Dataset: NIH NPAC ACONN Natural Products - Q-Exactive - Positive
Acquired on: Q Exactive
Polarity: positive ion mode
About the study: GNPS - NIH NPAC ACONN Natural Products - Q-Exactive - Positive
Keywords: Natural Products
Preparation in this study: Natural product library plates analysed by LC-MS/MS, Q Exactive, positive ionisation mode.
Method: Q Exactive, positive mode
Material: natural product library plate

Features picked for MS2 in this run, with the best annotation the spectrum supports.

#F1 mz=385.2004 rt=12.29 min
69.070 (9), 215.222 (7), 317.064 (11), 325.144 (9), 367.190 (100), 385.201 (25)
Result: Tentative composition C23H29O5+. (p = 0.84).
Peak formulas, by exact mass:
- m/z 69.070 C5H9+
- m/z 325.144 C20H21O4+ loss of C3H8O
- m/z 367.190 C23H27O4+ loss of H2O
- m/z 385.201 C23H29O5+ (precursor)

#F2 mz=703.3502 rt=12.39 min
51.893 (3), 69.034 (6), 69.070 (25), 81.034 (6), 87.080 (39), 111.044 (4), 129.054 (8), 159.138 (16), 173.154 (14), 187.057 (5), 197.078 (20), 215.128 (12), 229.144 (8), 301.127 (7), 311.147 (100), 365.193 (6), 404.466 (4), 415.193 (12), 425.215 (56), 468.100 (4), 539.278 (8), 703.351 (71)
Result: C32H56O15, [M+Na]+: CCC(C)C(OC(C)=O)C(=O)OC(C(=O)OC(C(=O)OC(C(=O)OCC(O)C(O)C(O)C(O)CO)C(C)CC)C(C)CC)C(C)CC or an isomer (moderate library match).
Peak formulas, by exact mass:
- m/z 187.057 C6H12NaO5+
- m/z 197.078 C8H14NaO4+
- m/z 311.147 C14H24NaO6+
- m/z 365.193 C18H30NaO6+
- m/z 415.193 C18H32NaO9+
- m/z 425.215 C20H34NaO8+
- m/z 703.351 C32H56NaO15+ (precursor)

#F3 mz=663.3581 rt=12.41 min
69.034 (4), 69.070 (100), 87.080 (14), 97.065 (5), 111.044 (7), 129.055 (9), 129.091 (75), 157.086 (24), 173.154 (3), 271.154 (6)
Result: The ion is C32H55O14+. (p = 0.98).
Peak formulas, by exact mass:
- m/z 69.034 C4H5O+
- m/z 69.070 C5H9+
- m/z 87.080 C5H11O+
- m/z 97.065 C6H9O+
- m/z 111.044 C6H7O2+
- m/z 129.055 C6H9O3+
- m/z 129.091 C7H13O2+
- m/z 157.086 C8H13O3+
- m/z 271.154 C14H23O5+

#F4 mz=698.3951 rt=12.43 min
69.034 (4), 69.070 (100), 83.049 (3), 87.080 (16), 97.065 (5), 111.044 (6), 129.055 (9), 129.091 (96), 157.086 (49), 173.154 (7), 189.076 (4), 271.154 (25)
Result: [M+NH4]+ of C32H56O15; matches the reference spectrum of CCC(C)C(OC(C)=O)C(=O)OC(C(=O)OC(C(=O)OC(C(=O)OCC(O)C(O)C(O)C(O)CO)C(C)CC)C(C)CC)C(C)CC.
Peak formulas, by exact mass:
- m/z 69.034 C4H5O+
- m/z 69.070 C5H9+
- m/z 83.049 C5H7O+
- m/z 87.080 C5H11O+
- m/z 97.065 C6H9O+
- m/z 111.044 C6H7O2+
- m/z 129.055 C6H9O3+
- m/z 129.091 C7H13O2+ (piece *C(OC(C)=O)C(C)CC)
- m/z 157.086 C8H13O3+ (piece *C(=O)C(OC(C)=O)C(C)CC)
- m/z 173.154 C10H21O2+
- m/z 189.076 C8H13O5+
- m/z 271.154 C14H23O5+ (piece *C(=O)C(OC(=O)C(OC(C)=O)C(C)CC)C(C)CC)

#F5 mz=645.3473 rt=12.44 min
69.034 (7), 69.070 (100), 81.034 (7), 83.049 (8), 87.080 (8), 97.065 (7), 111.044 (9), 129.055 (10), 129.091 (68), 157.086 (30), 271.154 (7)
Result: The ion is C32H53O13+. Class: Peptidomimetics. (p = 0.97).
Peak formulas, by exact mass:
- m/z 69.034 C4H5O+
- m/z 69.070 C5H9+
- m/z 81.034 C5H5O+
- m/z 83.049 C5H7O+
- m/z 87.080 C5H11O+
- m/z 97.065 C6H9O+
- m/z 111.044 C6H7O2+
- m/z 129.055 C6H9O3+
- m/z 129.091 C7H13O2+
- m/z 157.086 C8H13O3+
- m/z 271.154 C14H23O5+
